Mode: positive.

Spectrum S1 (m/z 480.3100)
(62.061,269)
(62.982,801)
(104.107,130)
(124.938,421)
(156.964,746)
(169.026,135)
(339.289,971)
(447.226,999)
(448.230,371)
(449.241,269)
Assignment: lysophosphatidylethanolamine; LPE 18:1; C23H46NO7P; [M+H]+. tR 7.7 min.
Peaks: 339.289 C21H39O3+; 169.026 C4H10O5P+; 62.061 C2H8NO+

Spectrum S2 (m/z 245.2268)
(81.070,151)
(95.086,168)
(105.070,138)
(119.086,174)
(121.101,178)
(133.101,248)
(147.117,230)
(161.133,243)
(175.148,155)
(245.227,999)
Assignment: The ion is C18H29+. tR 7.7 min.
Peaks: 245.227 C18H29+ (precursor); 175.148 C13H19+; 161.133 C12H17+; 147.117 C11H15+; 133.101 C10H13+; 121.101 C9H13+; 119.086 C9H11+; 105.070 C8H9+; 95.086 C7H11+; 81.070 C6H9+

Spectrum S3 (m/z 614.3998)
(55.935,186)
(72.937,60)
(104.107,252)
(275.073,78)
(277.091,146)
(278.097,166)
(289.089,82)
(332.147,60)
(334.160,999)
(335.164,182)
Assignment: Unassigned. tR 7.7 min.

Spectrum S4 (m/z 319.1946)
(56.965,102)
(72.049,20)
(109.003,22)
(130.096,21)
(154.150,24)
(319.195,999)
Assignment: No confident match or formula. tR 7.8 min.

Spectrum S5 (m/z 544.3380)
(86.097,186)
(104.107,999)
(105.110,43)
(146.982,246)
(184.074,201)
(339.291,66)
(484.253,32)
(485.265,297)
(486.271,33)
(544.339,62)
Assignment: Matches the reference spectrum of LPC 18:1: C26H52NO7P, ion [M+Na]+. tR 7.8 min.
Peaks: 544.339 C26H52NNaO7P+ (precursor); 485.265 C23H43NaO7P+; 339.291 C21H39O3+; 146.982 C2H5NaO4P+; 104.107 C5H14NO+; 86.097 C5H12N+

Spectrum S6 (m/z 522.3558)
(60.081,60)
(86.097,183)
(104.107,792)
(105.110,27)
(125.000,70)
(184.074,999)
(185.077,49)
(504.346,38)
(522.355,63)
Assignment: Fragments are those of a lysophosphatidylcholine. Mass fits LPC 18:1, C26H52NO7P, as [M+H]+. tR 7.8 min.
Peaks: 522.355 C26H53NO7P+ (precursor); 184.074 C5H15NO4P+; 125.000 C2H6O4P+; 104.107 C5H14NO+; 86.097 C5H12N+; 60.081 C3H10N+

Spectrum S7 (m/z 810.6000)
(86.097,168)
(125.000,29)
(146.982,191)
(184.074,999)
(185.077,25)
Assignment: Ion C46H85NO8P+, likely [M+H]+ of C46H84NO8P; structure open. Likely class: Glycerophospholipids. tR 8.1 min.
Peaks: 184.074 C5H15NO4P+; 86.097 C5H12N+

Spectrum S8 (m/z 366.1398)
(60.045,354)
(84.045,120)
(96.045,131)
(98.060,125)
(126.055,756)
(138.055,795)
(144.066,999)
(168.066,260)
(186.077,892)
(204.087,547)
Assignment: The ion is C14H24NO10+. tR 8.2 min.
Peaks: 204.087 C8H14NO5+; 186.077 C8H12NO4+; 168.066 C8H10NO3+; 144.066 C6H10NO3+; 138.055 C7H8NO2+; 126.055 C6H8NO2+; 98.060 C5H8NO+; 96.045 C5H6NO+; 84.045 C4H6NO+; 60.045 C2H6NO+

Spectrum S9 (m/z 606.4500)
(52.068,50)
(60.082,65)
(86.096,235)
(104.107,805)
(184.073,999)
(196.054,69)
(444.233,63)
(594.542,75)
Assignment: [M+H]+ of LPC 24:1, C32H64NO7P (rule-based lipid annotation). tR 8.2 min.
Peaks: 184.073 C5H15NO4P+; 104.107 C5H14NO+; 86.096 C5H12N+; 60.082 C3H10N+

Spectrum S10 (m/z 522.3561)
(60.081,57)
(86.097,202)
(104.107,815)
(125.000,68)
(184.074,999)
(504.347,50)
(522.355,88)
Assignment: LPC 18:1, C26H52NO7P, [M+H]+; lysophosphatidylcholine by its class-specific fragments. tR 8.3 min.
Peaks: 522.355 C26H53NO7P+ (precursor); 504.347 C26H51NO6P+; 184.074 C5H15NO4P+; 125.000 C2H6O4P+; 104.107 C5H14NO+; 86.097 C5H12N+; 60.081 C3H10N+

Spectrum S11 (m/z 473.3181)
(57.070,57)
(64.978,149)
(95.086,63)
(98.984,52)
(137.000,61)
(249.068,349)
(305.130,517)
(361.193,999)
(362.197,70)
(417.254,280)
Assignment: Ion C29H46O3P+, likely [M+H]+ of C29H45O3P; structure open. tR 8.9 min.
Peaks: 361.193 C21H30O3P+; 305.130 C17H22O3P+; 249.068 C13H14O3P+; 95.086 C7H11+; 57.070 C4H9+
Ranked candidates for C29H45O3P [M+H]+: CC(C)(C)c1ccc(OP(C)(=O)Oc2ccc(C(C)(C)C)cc2C(C)(C)C)c(C(C)(C)C)c1 (0.25); bis(2,4-ditert-butylphenyl) methyl phosphite, COP(Oc1ccc(C(C)(C)C)cc1C(C)(C)C)Oc1ccc(C(C)(C)C)cc1C(C)(C)C (0.14); Cc1cc(C(C)(C)C)c(OP(O)Oc2ccc(C(C)(C)C)cc2C(C)(C)C)c(C(C)(C)C)c1 (0.11); none of these (0.50)

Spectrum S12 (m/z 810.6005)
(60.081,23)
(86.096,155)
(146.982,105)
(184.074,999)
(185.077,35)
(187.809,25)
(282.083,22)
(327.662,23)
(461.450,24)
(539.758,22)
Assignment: Ion C46H85NO8P+, likely [M+H]+ of C46H84NO8P; structure open. Likely class: Glycerophospholipids. tR 9.1 min.
Peaks: 184.074 C5H15NO4P+; 86.096 C5H12N+

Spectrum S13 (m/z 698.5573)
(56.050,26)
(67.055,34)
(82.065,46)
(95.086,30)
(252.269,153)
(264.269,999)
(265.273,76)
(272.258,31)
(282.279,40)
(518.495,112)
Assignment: HexCer 18:1;O2/16:1, C40H75NO8, [M+H]+; hexosylceramide by its class-specific fragments. tR 9.3 min.
Peaks: 518.495 C34H64NO2+; 282.279 C18H36NO+; 264.269 C18H34N+; 252.269 C17H34N+; 82.065 C5H8N+

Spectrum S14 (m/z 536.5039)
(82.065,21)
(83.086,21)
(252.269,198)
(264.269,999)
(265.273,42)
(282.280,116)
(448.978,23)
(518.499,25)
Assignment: Fragments are those of a ceramide. Mass fits Cer 18:1;O2/16:1, C34H65NO3, as [M+H]+. tR 9.4 min.
Peaks: 282.280 C18H36NO+; 264.269 C18H34N+; 252.269 C17H34N+

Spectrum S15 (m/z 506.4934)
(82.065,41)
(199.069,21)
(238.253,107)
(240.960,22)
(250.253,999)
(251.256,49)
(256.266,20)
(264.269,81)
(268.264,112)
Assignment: Ion C33H64NO2+, likely [M+H-H2O]+ of C33H65NO3; structure open. tR 9.9 min.
Peaks: 268.264 C17H34NO+; 264.269 C18H34N+; 250.253 C17H32N+; 238.253 C16H32N+; 82.065 C5H8N+

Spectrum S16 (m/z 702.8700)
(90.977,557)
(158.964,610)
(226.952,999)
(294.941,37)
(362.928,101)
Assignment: Not annotated. tR 11.8 min.

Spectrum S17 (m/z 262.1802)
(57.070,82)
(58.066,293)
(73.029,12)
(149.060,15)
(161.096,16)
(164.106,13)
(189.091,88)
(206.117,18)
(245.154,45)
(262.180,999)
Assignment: The ion is C16H24NO2+. tR 11.8 min.
Peaks: 262.180 C16H24NO2+ (precursor); 245.154 C16H21O2+; 206.117 C12H16NO2+; 189.091 C12H13O2+; 164.106 C10H14NO+; 161.096 C11H13O+; 149.060 C9H9O2+; 73.029 C3H5O2+; 58.066 C3H8N+; 57.070 C4H9+

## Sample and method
Organism: Mus musculus
MS platform: Q Exactive
Extract: methanol-water (1:1)
Method: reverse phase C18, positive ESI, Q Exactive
Study: ABX 3D Mouse Plates 1-16
